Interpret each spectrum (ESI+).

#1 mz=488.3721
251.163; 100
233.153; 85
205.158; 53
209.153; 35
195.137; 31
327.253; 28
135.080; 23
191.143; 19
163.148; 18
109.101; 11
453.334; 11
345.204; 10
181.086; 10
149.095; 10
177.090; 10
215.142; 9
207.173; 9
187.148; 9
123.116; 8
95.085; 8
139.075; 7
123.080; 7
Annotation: Likely formula C30H46O4 ([M+NH4]+, ion C30H50NO4+). Estimated probability 0.97. tR 32.4 min.
Assigned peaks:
453.334 C30H45O3+ (H2O + NH3 lost)
345.204 C21H29O4+
327.253 C19H35O4+
251.163 C15H23O3+
233.153 C15H21O2+
215.142 C15H19O+
209.153 C13H21O2+
207.173 C14H23O+
205.158 C14H21O+
195.137 C12H19O2+
191.143 C13H19O+
187.148 C14H19+
181.086 C10H13O3+
177.090 C11H13O2+
163.148 C12H19+
149.095 C10H13O+
139.075 C8H11O2+
135.080 C9H11O+
123.116 C9H15+
123.080 C8H11O+
109.101 C8H13+
95.085 C7H11+

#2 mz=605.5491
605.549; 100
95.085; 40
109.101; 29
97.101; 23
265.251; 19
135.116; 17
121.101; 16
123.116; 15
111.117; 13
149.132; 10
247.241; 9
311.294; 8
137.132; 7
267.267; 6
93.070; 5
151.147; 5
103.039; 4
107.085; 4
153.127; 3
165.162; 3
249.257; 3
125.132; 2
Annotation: Likely formula C39H74O5 ([M+H-H2O]+, ion C39H73O4+). Estimated probability 0.94. tR 25.9 min.
Assigned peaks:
605.549 precursor
311.294 C20H39O2+
267.267 C18H35O+
265.251 C18H33O+
249.257 C18H33+
247.241 C18H31+
153.127 C10H17O+
151.147 C11H19+
149.132 C11H17+
137.132 C10H17+
135.116 C10H15+
125.132 C9H17+
123.116 C9H15+
121.101 C9H13+
111.117 C8H15+
109.101 C8H13+
107.085 C8H11+
103.039 C4H7O3+
97.101 C7H13+
95.085 C7H11+
93.070 C7H9+

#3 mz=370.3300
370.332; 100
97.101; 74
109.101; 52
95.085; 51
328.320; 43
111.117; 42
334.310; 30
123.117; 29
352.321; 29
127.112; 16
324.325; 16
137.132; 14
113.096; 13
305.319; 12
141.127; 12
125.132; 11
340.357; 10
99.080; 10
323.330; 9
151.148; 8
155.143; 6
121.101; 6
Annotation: Likely formula C22H43NO3 ([M+H]+, ion C22H44NO3+). Estimated probability 0.95. tR 33.1 min.
Assigned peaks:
370.332 precursor
352.321 C22H42NO2+ (H2O lost)
334.310 C22H40NO+ (2 H2O lost)
328.320 C20H42NO2+ (C2H2O lost)
324.325 C21H42NO+ (CH2O2 lost)
155.143 C10H19O+
151.148 C11H19+
141.127 C9H17O+
137.132 C10H17+
127.112 C8H15O+
125.132 C9H17+
123.117 C9H15+
121.101 C9H13+
113.096 C7H13O+
111.117 C8H15+
109.101 C8H13+
99.080 C6H11O+
97.101 C7H13+
95.085 C7H11+

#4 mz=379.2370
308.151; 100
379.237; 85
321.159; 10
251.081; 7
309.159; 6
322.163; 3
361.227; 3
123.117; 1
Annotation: Likely formula C24H30N2O2 ([M+H]+, ion C24H31N2O2+). Estimated probability 1.00. tR 29.8 min.
Chance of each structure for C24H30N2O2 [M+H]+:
1,4-bis(pentylamino)anthracene-9,10-dione, CCCCCNc1ccc(NCCCCC)c2c1C(=O)c1ccccc1C2=O, p=48%
1,4-bis(3-methylbutylamino)anthracene-9,10-dione, CC(C)CCNc1ccc(NCCC(C)C)c2c1C(=O)c1ccccc1C2=O, p=5%
1,4-bis(2-methylbutylamino)anthracene-9,10-dione, CCC(C)CNc1ccc(NCC(C)CC)c2c1C(=O)c1ccccc1C2=O, p=4%
1,5-bis(pentylamino)anthracene-9,10-dione, CCCCCNc1cccc2c1C(=O)c1cccc(NCCCCC)c1C2=O, p=3%
other, p=40%
Assigned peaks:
379.237 precursor
321.159 C20H21N2O2+ (C4H10 lost)
309.159 C19H21N2O2+ (C5H10 lost)
308.151 C19H20N2O2+•
251.081 C15H11N2O2+

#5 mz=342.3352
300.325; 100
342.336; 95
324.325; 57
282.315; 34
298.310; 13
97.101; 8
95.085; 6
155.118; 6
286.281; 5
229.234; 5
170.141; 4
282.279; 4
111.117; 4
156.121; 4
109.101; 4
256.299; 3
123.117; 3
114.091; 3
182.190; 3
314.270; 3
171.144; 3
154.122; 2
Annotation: Likely formula C21H43NO2 ([M+H]+, ion C21H44NO2+). Estimated probability 0.94. tR 29.8 min.
Assigned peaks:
342.336 precursor
324.325 C21H42NO+ (H2O lost)
300.325 C19H42NO+ (C2H2O lost)
298.310 C19H40NO+ (C2H4O lost)
282.315 C19H40N+ (C2H4O2 lost)
97.101 C7H13+
95.085 C7H11+

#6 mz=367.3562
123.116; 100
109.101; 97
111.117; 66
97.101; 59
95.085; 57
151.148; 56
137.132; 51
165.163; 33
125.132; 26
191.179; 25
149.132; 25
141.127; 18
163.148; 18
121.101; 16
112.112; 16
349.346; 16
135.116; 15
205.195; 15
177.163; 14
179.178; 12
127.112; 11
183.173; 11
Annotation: Likely formula C24H46O2 ([M+H]+, ion C24H47O2+). Estimated probability 0.96. tR 27.5 min.
Assigned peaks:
349.346 C24H45O+ (H2O lost)
191.179 C14H23+
183.173 C12H23O+
179.178 C13H23+
177.163 C13H21+
165.163 C12H21+
163.148 C12H19+
151.148 C11H19+
149.132 C11H17+
141.127 C9H17O+
137.132 C10H17+
135.116 C10H15+
127.112 C8H15O+
125.132 C9H17+
123.116 C9H15+
121.101 C9H13+
111.117 C8H15+
109.101 C8H13+
97.101 C7H13+
95.085 C7H11+

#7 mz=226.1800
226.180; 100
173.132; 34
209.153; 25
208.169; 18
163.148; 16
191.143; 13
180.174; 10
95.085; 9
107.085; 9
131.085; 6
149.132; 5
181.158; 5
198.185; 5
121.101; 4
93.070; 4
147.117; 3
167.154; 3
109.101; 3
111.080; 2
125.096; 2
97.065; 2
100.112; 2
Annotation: The ion is C13H24NO2+. Estimated probability 1.00. tR 26.6 min.
Assigned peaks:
226.180 precursor
209.153 C13H21O2+ (NH3 lost)
208.169 C13H22NO+ (H2O lost)
198.185 C12H24NO+ (CO lost)
191.143 C13H19O+ (H2O + NH3 lost)
181.158 C12H21O+ (CH3NO lost)
180.174 C12H22N+ (CH2O2 lost)
173.132 C13H17+ (2 H2O + NH3 lost)
163.148 C12H19+ (CH5NO2 lost)
149.132 C11H17+ (C2H7NO2 lost)
147.117 C11H15+ (C2H9NO2 lost)
131.085 C10H11+ (C3H13NO2 lost)
125.096 C8H13O+
121.101 C9H13+
111.080 C7H11O+
109.101 C8H13+
107.085 C8H11+
100.112 C6H14N+
97.065 C6H9O+
95.085 C7H11+
93.070 C7H9+

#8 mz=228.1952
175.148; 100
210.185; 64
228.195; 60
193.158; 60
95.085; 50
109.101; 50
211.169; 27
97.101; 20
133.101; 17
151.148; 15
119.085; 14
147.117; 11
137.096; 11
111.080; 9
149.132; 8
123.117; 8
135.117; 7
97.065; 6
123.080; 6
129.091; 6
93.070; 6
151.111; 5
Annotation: The ion is C13H26NO2+. Estimated probability 1.00. tR 27.7 min.
Assigned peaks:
228.195 precursor
211.169 C13H23O2+ (NH3 lost)
210.185 C13H24NO+ (H2O lost)
193.158 C13H21O+ (H2O + NH3 lost)
175.148 C13H19+ (2 H2O + NH3 lost)
151.148 C11H19+ (C2H7NO2 lost)
151.111 C10H15O+ (C3H11NO lost)
149.132 C11H17+ (C2H9NO2 lost)
147.117 C11H15+ (C2H11NO2 lost)
135.117 C10H15+ (C3H11NO2 lost)
133.101 C10H13+ (C3H13NO2 lost)
129.091 C7H13O2+ (C6H13N lost)
123.117 C9H15+
123.080 C8H11O+
119.085 C9H11+
111.080 C7H11O+
109.101 C8H13+
97.101 C7H13+
97.065 C6H9O+
95.085 C7H11+
93.070 C7H9+

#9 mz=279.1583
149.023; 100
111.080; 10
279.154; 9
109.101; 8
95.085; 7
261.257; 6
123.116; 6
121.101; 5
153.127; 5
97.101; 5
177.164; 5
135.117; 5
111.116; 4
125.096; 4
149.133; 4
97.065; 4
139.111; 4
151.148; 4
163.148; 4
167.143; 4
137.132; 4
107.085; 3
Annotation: Likely formula C16H22O4 ([M+H]+, ion C16H23O4+). Estimated probability 0.99. tR 25.9 min.
Chance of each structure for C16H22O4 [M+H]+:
Dibutyl phthalate, CCCCOC(=O)c1ccccc1C(=O)OCCCC, p=15%
Diisobutyl phthalate, CC(C)COC(=O)c1ccccc1C(=O)OCC(C)C, p=9%
MEHP, CCCCC(CC)COC(=O)c1ccccc1C(=O)O, p=5%
other, p=71%
Assigned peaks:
177.164 C13H21+
153.127 C10H17O+
149.133 C11H17+
149.023 C8H5O3+
139.111 C9H15O+
135.117 C10H15+
125.096 C8H13O+
123.116 C9H15+
121.101 C9H13+
111.116 C8H15+
111.080 C7H11O+
109.101 C8H13+
97.101 C7H13+
97.065 C6H9O+
95.085 C7H11+

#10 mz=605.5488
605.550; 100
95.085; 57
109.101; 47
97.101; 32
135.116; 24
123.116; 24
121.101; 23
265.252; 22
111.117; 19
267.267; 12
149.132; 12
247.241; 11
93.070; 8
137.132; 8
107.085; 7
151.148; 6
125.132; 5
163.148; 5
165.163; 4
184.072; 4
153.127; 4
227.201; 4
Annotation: The ion is C39H73O4+. Estimated probability 1.00. tR 30.0 min.
Assigned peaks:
605.550 precursor
267.267 C18H35O+
265.252 C18H33O+
247.241 C18H31+
227.201 C14H27O2+
165.163 C12H21+
163.148 C12H19+
153.127 C10H17O+
151.148 C11H19+
149.132 C11H17+
137.132 C10H17+
135.116 C10H15+
125.132 C9H17+
123.116 C9H15+
121.101 C9H13+
111.117 C8H15+
109.101 C8H13+
107.085 C8H11+
97.101 C7H13+
95.085 C7H11+
93.070 C7H9+

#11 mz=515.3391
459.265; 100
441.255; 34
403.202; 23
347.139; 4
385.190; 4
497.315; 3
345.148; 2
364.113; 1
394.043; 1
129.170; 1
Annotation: No confident match or formula. tR 30.1 min.

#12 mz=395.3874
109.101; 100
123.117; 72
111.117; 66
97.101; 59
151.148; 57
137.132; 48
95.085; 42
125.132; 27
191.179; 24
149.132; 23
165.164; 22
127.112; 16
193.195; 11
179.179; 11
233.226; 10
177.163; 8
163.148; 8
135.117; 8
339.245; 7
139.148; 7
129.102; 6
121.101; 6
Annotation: Likely formula C26H50O2 ([M+H]+, ion C26H51O2+). Estimated probability 0.80. tR 30.5 min.
Assigned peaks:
193.195 C14H25+
191.179 C14H23+
179.179 C13H23+
177.163 C13H21+
165.164 C12H21+
163.148 C12H19+
151.148 C11H19+
149.132 C11H17+
139.148 C10H19+
137.132 C10H17+
135.117 C10H15+
127.112 C8H15O+
125.132 C9H17+
123.117 C9H15+
121.101 C9H13+
111.117 C8H15+
109.101 C8H13+
97.101 C7H13+
95.085 C7H11+

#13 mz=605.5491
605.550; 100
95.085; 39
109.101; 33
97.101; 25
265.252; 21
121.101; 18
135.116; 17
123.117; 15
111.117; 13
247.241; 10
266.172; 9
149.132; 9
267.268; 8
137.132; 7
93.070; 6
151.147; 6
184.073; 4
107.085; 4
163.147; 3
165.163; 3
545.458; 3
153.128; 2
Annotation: Likely formula C39H74O5 ([M+H-H2O]+, ion C39H73O4+). Estimated probability 0.94. tR 27.7 min.
Assigned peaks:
605.550 precursor
267.268 C18H35O+
265.252 C18H33O+
247.241 C18H31+
184.073 C9H12O4+•
165.163 C12H21+
163.147 C12H19+
153.128 C10H17O+
151.147 C11H19+
149.132 C11H17+
137.132 C10H17+
135.116 C10H15+
123.117 C9H15+
121.101 C9H13+
111.117 C8H15+
109.101 C8H13+
107.085 C8H11+
97.101 C7H13+
95.085 C7H11+
93.070 C7H9+

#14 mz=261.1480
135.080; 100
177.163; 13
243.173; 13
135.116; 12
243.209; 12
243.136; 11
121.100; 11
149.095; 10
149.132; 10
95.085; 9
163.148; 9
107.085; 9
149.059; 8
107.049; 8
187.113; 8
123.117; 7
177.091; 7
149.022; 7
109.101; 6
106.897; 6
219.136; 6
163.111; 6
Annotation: The ion is C16H21O3+. Estimated probability 0.99. tR 32.2 min.
Assigned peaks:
243.136 C16H19O2+ (H2O lost)
177.163 C13H21+ (C3O3 lost)
177.091 C11H13O2+ (C5H8O lost)
163.148 C12H19+ (C4H2O3 lost)
163.111 C11H15O+ (C5H6O2 lost)
149.132 C11H17+
149.095 C10H13O+
149.059 C9H9O2+
149.022 C8H5O3+
135.116 C10H15+
135.080 C9H11O+
123.117 C9H15+
121.100 C9H13+
109.101 C8H13+
107.085 C8H11+
107.049 C7H7O+
95.085 C7H11+

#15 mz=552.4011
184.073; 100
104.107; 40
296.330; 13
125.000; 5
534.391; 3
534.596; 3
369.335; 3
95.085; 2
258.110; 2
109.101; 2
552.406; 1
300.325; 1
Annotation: Level 3: LPC 20:0 | C28H58NO7P | [M+H]+. The spectrum gives chain length, not branching or attachment site. tR 29.1 min.
Assigned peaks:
552.406 precursor
296.330 C20H42N+
184.073 C5H15NO4P+
125.000 C2H6O4P+
104.107 C5H14NO+

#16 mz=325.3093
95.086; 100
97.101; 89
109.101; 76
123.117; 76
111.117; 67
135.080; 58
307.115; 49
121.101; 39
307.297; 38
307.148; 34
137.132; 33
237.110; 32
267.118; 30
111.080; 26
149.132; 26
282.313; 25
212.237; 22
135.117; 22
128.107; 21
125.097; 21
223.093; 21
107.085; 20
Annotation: The ion is C21H41O2+. Estimated probability 0.97. tR 30.8 min.
Assigned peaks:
149.132 C11H17+
137.132 C10H17+
135.117 C10H15+
125.097 C8H13O+
123.117 C9H15+
121.101 C9H13+
111.117 C8H15+
111.080 C7H11O+
109.101 C8H13+
107.085 C8H11+
97.101 C7H13+
95.086 C7H11+

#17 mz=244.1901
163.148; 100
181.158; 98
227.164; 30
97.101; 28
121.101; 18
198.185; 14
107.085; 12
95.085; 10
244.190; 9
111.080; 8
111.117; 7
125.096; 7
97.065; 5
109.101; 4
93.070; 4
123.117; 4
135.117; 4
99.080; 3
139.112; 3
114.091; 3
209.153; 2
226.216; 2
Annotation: The ion is C13H26NO3+. Estimated probability 1.00. tR 27.8 min.
Assigned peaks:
244.190 precursor
227.164 C13H23O3+ (NH3 lost)
198.185 C12H24NO+ (CH2O2 lost)
181.158 C12H21O+ (CH5NO2 lost)
163.148 C12H19+ (CH7NO3 lost)
125.096 C8H13O+
123.117 C9H15+
121.101 C9H13+
111.117 C8H15+
111.080 C7H11O+
109.101 C8H13+
107.085 C8H11+
97.101 C7H13+
97.065 C6H9O+
95.085 C7H11+
93.070 C7H9+

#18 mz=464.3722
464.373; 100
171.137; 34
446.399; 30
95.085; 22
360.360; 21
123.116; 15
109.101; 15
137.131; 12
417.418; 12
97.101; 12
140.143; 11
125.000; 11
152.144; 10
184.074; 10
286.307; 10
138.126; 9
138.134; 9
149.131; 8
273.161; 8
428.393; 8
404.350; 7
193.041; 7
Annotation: The ion is C28H50NO4+. Estimated probability 0.90. tR 32.3 min.
Assigned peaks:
464.373 precursor
404.350 C26H46NO2+ (C2H4O2 lost)
360.360 C25H46N+
184.074 C9H12O4+•
171.137 C10H19O2+
140.143 C9H18N+
137.131 C10H17+
123.116 C9H15+
109.101 C8H13+
97.101 C7H13+
95.085 C7H11+

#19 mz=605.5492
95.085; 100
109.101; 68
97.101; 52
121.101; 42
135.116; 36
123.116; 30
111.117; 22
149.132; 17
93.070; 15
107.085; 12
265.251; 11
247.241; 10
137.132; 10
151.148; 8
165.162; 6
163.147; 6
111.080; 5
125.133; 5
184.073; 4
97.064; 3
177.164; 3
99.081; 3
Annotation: The ion is C39H73O4+. Estimated probability 1.00. tR 33.7 min.
Assigned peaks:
265.251 C18H33O+
247.241 C18H31+
163.147 C12H19+
151.148 C11H19+
149.132 C11H17+
137.132 C10H17+
135.116 C10H15+
125.133 C9H17+
123.116 C9H15+
121.101 C9H13+
111.117 C8H15+
111.080 C7H11O+
109.101 C8H13+
107.085 C8H11+
97.101 C7H13+
95.085 C7H11+
93.070 C7H9+

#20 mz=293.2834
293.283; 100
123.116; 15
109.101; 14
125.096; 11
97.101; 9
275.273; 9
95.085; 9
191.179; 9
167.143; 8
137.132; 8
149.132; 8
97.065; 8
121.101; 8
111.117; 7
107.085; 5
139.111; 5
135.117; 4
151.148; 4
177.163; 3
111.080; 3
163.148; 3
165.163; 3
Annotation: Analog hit: Lactobacillic acid | CCCCCCC1CC1CCCCCCCCCC(=O)O | [M+H-H2O]+ | delta +14.0157 | +CH2. That gives C20H37O+. Probably one more CH2 (methylated form or homolog); the site is not known. Treat the relationship as a lead only. tR 27.2 min.
Assigned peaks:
293.283 precursor
275.273 C20H35+ (H2O lost)
191.179 C14H23+
177.163 C13H21+
167.143 C11H19O+
165.163 C12H21+
163.148 C12H19+
151.148 C11H19+
149.132 C11H17+
139.111 C9H15O+
137.132 C10H17+
135.117 C10H15+
125.096 C8H13O+
123.116 C9H15+
121.101 C9H13+
111.117 C8H15+
111.080 C7H11O+
109.101 C8H13+
107.085 C8H11+
97.101 C7H13+
97.065 C6H9O+
95.085 C7H11+

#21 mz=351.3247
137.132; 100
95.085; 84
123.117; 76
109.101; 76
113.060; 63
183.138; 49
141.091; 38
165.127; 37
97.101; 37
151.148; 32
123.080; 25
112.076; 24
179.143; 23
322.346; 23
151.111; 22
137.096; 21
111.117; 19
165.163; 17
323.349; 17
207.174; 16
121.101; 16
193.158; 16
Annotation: The ion is C23H43O2+. Estimated probability 0.98. tR 33.2 min.
Assigned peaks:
207.174 C14H23O+
193.158 C13H21O+
183.138 C11H19O2+
179.143 C12H19O+
165.163 C12H21+
165.127 C11H17O+
151.148 C11H19+
151.111 C10H15O+
141.091 C8H13O2+
137.132 C10H17+
137.096 C9H13O+
123.117 C9H15+
123.080 C8H11O+
121.101 C9H13+
113.060 C6H9O2+
111.117 C8H15+
109.101 C8H13+
97.101 C7H13+
95.085 C7H11+

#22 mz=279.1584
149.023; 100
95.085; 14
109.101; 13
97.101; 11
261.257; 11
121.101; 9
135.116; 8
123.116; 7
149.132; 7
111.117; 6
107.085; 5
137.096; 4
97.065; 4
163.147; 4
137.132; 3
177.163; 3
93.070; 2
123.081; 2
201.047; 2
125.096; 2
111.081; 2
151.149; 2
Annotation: Likely formula C16H22O4 ([M+H]+, ion C16H23O4+). Estimated probability 1.00. tR 31.4 min.
Chance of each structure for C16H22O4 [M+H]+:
Dibutyl phthalate, CCCCOC(=O)c1ccccc1C(=O)OCCCC, p=30%
Diisobutyl phthalate, CC(C)COC(=O)c1ccccc1C(=O)OCC(C)C, p=8%
MEHP, CCCCC(CC)COC(=O)c1ccccc1C(=O)O, p=4%
Octyl hydrogen phthalate, CCCCCCCCOC(=O)c1ccccc1C(=O)O, p=3%
other, p=55%
Assigned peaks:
149.132 C11H17+
149.023 C8H5O3+
137.096 C9H13O+
135.116 C10H15+
123.116 C9H15+
121.101 C9H13+
111.117 C8H15+
109.101 C8H13+
107.085 C8H11+
97.101 C7H13+
95.085 C7H11+

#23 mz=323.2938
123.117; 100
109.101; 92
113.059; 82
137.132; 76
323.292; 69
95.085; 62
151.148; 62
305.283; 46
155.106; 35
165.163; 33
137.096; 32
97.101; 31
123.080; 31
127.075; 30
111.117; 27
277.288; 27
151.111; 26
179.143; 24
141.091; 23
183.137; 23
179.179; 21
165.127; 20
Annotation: Likely formula C21H38O2 ([M+H]+, ion C21H39O2+). Estimated probability 0.81. tR 28.3 min.
Assigned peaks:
323.292 precursor
305.283 C21H37O+ (H2O lost)
277.288 C20H37+ (CH2O2 lost)
183.137 C11H19O2+
179.179 C13H23+
179.143 C12H19O+
165.163 C12H21+
165.127 C11H17O+
155.106 C9H15O2+
151.148 C11H19+
151.111 C10H15O+
141.091 C8H13O2+
137.132 C10H17+
137.096 C9H13O+
127.075 C7H11O2+
123.117 C9H15+
123.080 C8H11O+
113.059 C6H9O2+
111.117 C8H15+
109.101 C8H13+
97.101 C7H13+
95.085 C7H11+

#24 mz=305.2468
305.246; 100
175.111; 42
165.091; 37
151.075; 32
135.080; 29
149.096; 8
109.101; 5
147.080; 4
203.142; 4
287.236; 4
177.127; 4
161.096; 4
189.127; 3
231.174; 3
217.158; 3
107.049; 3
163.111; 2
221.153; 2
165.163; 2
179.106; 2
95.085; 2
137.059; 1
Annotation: The ion is C20H33O2+. Estimated probability 1.00. tR 25.4 min.
Assigned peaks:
305.246 precursor
287.236 C20H31O+ (H2O lost)
231.174 C16H23O+ (C4H10O lost)
221.153 C14H21O2+ (C6H12 lost)
217.158 C15H21O+ (C5H12O lost)
203.142 C14H19O+
189.127 C13H17O+
177.127 C12H17O+
175.111 C12H15O+
165.163 C12H21+
165.091 C10H13O2+
163.111 C11H15O+
161.096 C11H13O+
151.075 C9H11O2+
149.096 C10H13O+
147.080 C10H11O+
135.080 C9H11O+
109.101 C8H13+
107.049 C7H7O+

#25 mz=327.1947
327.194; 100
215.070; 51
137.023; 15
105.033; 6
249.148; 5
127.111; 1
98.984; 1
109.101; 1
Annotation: [M+H]+ of C21H26O3: Octabenzone, CCCCCCCCOc1ccc(C(=O)c2ccccc2)c(O)c1, or an isomer much like it. Class: Benzene and substituted derivatives. Estimated probability 0.95. tR 28.5 min.
Chance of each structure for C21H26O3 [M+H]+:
Octabenzone, CCCCCCCCOc1ccc(C(=O)c2ccccc2)c(O)c1, p=47%
other, p=53%
Assigned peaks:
327.194 precursor
249.148 C15H21O3+ (C6H6 lost)
215.070 C13H11O3+
137.023 C7H5O3+
105.033 C7H5O+

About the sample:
Source: Homo sapiens
MS platform: LTQ Orbitrap Velos
Method: lipidomics LC-MS/MS, HSST3 column, positive mode
Treatment: icMERS-CoV infection
Material: primary lung fibroblasts
Time: 48 h
Dataset: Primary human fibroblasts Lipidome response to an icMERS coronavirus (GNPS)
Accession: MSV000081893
